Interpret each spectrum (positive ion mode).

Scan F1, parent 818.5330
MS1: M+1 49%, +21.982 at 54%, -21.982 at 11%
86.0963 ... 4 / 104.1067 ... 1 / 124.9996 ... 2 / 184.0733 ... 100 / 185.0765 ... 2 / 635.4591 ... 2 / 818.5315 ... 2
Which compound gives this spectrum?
[M+H]+ of PC 38:8;O, C46H76NO9P. Elutes at 4.9 min. Collision energy 30.
Assigned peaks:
86.0963 C5H12N+
184.0733 C5H15NO4P+
818.5315 C46H77NO9P+ (precursor)

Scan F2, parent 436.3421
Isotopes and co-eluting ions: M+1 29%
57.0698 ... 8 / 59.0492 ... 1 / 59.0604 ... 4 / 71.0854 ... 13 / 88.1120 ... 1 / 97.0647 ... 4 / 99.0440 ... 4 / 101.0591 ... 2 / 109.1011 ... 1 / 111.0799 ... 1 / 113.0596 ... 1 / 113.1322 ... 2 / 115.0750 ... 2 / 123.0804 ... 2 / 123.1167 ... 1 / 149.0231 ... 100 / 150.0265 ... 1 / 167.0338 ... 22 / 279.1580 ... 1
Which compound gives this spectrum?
Ion C26H46NO4+, likely [M+NH4]+ of C26H42O4; structure open. Likely class: Benzene and substituted derivatives. Elutes at 4.9 min. Collision energy 30.
Assigned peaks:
57.0698 C4H9+
71.0854 C5H11+
149.0231 C8H5O3+
167.0338 C8H7O4+

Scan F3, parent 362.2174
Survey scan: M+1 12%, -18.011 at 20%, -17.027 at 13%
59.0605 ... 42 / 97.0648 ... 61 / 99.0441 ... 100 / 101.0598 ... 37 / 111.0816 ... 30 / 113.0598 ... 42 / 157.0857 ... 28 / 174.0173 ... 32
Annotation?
Composition C17H32NO7+; not identified further. Elutes at 4.9 min. Collision energy 30.
Possible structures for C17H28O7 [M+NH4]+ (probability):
11% [6-oxo-6-(2-prop-2-enoyloxyethoxy)hexyl] 6-hydroxyhexanoate, C=CC(=O)OCCOC(=O)CCCCCOC(=O)CCCCCO
4% C=CC(=O)OCCCOC(C1COC(C)(C)O1)C1COC(C)(C)O1
85% none of these
Assigned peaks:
97.0648 C6H9O+
99.0441 C5H7O2+
101.0598 C5H9O2+
113.0598 C6H9O2+
157.0857 C8H13O3+

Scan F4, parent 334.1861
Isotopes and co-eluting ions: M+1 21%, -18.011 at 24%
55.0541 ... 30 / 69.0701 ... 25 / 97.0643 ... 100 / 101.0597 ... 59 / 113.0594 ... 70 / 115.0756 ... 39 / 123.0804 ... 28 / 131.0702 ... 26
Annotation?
Composition C15H28NO7+; not identified further. Elutes at 4.9 min. Collision energy 30.
Assigned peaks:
55.0541 C4H7+
69.0701 C5H9+
97.0643 C6H9O+
101.0597 C5H9O2+
113.0594 C6H9O2+
115.0756 C6H11O2+
123.0804 C8H11O+
131.0702 C6H11O3+

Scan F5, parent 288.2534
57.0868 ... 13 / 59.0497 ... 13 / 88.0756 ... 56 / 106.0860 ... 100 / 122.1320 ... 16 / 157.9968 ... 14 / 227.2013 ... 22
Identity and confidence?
Lauryl diethanolamide, CCCCCCCCCCCC(=O)N(CCO)CCO or a close isomer (C16H33NO3, [M+H]+). Elutes at 4.9 min. Collision energy 30.
Possible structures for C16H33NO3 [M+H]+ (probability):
15% Lauryl diethanolamide, CCCCCCCCCCCC(=O)N(CCO)CCO
85% none of these
Assigned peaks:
59.0497 C3H7O+
88.0756 C4H10NO+
106.0860 C4H12NO2+

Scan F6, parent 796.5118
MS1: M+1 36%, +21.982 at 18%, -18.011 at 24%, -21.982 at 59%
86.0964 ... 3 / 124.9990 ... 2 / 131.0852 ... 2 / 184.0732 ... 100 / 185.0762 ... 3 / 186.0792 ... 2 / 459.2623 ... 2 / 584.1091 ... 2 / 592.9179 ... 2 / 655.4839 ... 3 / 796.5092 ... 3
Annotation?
Composition C43H75NO10P+; not identified further. Elutes at 4.9 min. Collision energy 30.
Possible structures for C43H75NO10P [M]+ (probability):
6% CCCc1cc(C)c(CCCCCCCCC(=O)OCC(COP(=O)(O)OCC[N+](C)(C)C)OC(=O)CCCCCCCCc2oc(CCC)c(C)c2C)o1 (in silico)
5% CCCc1cc(C)c(CCCCCCCCC(=O)OC(COC(=O)CCCCCCCCc2oc(CCC)c(C)c2C)COP(=O)(O)OCC[N+](C)(C)C)o1 (in silico)
89% none of these
Assigned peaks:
184.0732 C5H15NO4P+
796.5092 C43H75NO10P+ (precursor)

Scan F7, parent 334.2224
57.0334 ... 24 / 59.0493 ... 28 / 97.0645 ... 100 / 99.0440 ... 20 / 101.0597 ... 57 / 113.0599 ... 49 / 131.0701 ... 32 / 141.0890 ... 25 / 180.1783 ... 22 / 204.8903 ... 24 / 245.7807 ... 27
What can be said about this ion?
Composition C16H32NO6+; not identified further. Elutes at 4.9 min. Collision energy 30.
Assigned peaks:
57.0334 C3H5O+
59.0493 C3H7O+
97.0645 C6H9O+
99.0440 C5H7O2+
101.0597 C5H9O2+
113.0599 C6H9O2+
131.0701 C6H11O3+

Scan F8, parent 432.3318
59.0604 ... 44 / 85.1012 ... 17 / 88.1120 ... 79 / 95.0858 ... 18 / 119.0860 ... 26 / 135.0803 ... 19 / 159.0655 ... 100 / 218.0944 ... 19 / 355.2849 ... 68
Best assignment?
Composition C23H46NO6+; not identified further. Elutes at 4.9 min. Collision energy 30.
Assigned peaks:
85.1012 C6H13+
95.0858 C7H11+
119.0860 C9H11+
135.0803 C9H11O+
159.0655 C7H11O4+

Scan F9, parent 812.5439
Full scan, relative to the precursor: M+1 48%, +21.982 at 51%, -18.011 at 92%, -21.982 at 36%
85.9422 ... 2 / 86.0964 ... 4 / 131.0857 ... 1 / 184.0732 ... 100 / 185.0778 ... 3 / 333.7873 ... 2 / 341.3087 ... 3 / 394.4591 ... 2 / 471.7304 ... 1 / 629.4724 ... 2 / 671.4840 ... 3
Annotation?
Composition C44H79NO10P+; not identified further. Elutes at 4.9 min. Collision energy 30.
Assigned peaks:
184.0732 C5H15NO4P+

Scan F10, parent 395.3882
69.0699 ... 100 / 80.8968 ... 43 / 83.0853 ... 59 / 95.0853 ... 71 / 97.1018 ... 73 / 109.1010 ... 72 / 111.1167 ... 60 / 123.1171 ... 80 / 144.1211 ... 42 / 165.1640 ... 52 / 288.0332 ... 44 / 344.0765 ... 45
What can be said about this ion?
Composition C26H51O2+; not identified further. Elutes at 5.0 min. Collision energy 30.
Assigned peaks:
69.0699 C5H9+
83.0853 C6H11+
95.0853 C7H11+
97.1018 C7H13+
109.1010 C8H13+
111.1167 C8H15+
123.1171 C9H15+
165.1640 C12H21+

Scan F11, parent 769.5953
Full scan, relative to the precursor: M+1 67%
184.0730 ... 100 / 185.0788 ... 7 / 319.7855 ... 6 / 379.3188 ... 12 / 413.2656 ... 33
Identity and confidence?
No annotation. Elutes at 5.0 min. Collision energy 30.

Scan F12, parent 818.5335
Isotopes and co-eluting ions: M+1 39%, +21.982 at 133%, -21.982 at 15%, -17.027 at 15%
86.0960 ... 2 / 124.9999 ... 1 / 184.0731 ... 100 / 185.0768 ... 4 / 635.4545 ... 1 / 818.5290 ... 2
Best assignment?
[M+H]+ of PC 38:8;O, C46H76NO9P. Elutes at 5.0 min. Collision energy 30.
Assigned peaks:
184.0731 C5H15NO4P+
818.5290 C46H77NO9P+ (precursor)

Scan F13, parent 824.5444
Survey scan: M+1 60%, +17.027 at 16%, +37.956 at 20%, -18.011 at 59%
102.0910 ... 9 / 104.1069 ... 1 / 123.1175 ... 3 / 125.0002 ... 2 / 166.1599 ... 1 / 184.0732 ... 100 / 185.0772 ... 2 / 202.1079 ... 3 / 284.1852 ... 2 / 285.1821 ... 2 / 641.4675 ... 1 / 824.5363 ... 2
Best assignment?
Composition C45H79NO10P+; not identified further. Elutes at 5.0 min. Collision energy 30.
Assigned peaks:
102.0910 C5H12NO+
184.0732 C5H15NO4P+
824.5363 C45H79NO10P+ (precursor)

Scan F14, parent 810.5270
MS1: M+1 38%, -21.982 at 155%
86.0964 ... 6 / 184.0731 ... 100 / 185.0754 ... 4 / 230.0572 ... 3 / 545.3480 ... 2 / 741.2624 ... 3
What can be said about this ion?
Composition C42H78NNaO10P+; not identified further. This ion alone may not settle the call. Elutes at 5.0 min. Collision energy 30.
Assigned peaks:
86.0964 C5H12N+

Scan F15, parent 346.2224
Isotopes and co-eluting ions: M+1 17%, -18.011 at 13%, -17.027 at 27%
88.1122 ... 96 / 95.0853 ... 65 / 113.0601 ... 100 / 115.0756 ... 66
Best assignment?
Composition C17H32NO6+; not identified further. Elutes at 5.0 min. Collision energy 30.
Assigned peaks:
88.1122 C5H14N+
95.0853 C7H11+
113.0601 C6H9O2+
115.0756 C6H11O2+

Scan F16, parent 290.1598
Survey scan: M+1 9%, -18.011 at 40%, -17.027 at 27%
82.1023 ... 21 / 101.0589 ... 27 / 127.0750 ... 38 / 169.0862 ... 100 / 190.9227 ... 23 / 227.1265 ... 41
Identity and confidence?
Composition C13H24NO6+; not identified further. Elutes at 5.0 min. Collision energy 30.
Assigned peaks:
101.0589 C5H9O2+
127.0750 C7H11O2+
169.0862 C9H13O3+
227.1265 C12H19O4+ (loss of CH5NO2)

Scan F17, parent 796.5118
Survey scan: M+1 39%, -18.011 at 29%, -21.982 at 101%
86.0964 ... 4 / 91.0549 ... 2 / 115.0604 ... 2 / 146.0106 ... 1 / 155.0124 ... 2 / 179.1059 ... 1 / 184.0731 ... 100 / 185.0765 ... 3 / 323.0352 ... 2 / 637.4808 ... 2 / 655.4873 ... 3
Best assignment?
Composition C43H75NO10P+; not identified further. Elutes at 5.0 min. Collision energy 30.
Possible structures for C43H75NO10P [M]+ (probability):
6% CCCc1cc(C)c(CCCCCCCCC(=O)OCC(COP(=O)(O)OCC[N+](C)(C)C)OC(=O)CCCCCCCCc2oc(CCC)c(C)c2C)o1 (in silico)
5% CCCc1cc(C)c(CCCCCCCCC(=O)OC(COC(=O)CCCCCCCCc2oc(CCC)c(C)c2C)COP(=O)(O)OCC[N+](C)(C)C)o1 (in silico)
89% none of these
Assigned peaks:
184.0731 C5H15NO4P+

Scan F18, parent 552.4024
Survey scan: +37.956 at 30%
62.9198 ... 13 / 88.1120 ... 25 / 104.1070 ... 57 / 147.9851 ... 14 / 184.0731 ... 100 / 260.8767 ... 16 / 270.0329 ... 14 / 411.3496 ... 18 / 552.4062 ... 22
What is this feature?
LPC 20:0, C28H58NO7P, [M+H]+; lysophosphatidylcholine by its class-specific fragments. Branching and the place of the chain on the backbone are not determined. Elutes at 5.0 min. Collision energy 30.
Assigned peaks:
88.1120 C5H14N+
104.1070 C5H14NO+
184.0731 C5H15NO4P+
552.4062 C28H59NO7P+ (precursor)

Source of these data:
Organism: Caenorhabditis elegans
Acquired on: Thermo Orbitrap ID-X Tribrid
Sample metadata: time: day 1 adult; medium: NGM plates with OP50, 51 mM NaCl; material: whole worms (day 1 adults); genotype: wild type; method: positive mode lipidomics, C18; sample source: C.Elegans tissue
Data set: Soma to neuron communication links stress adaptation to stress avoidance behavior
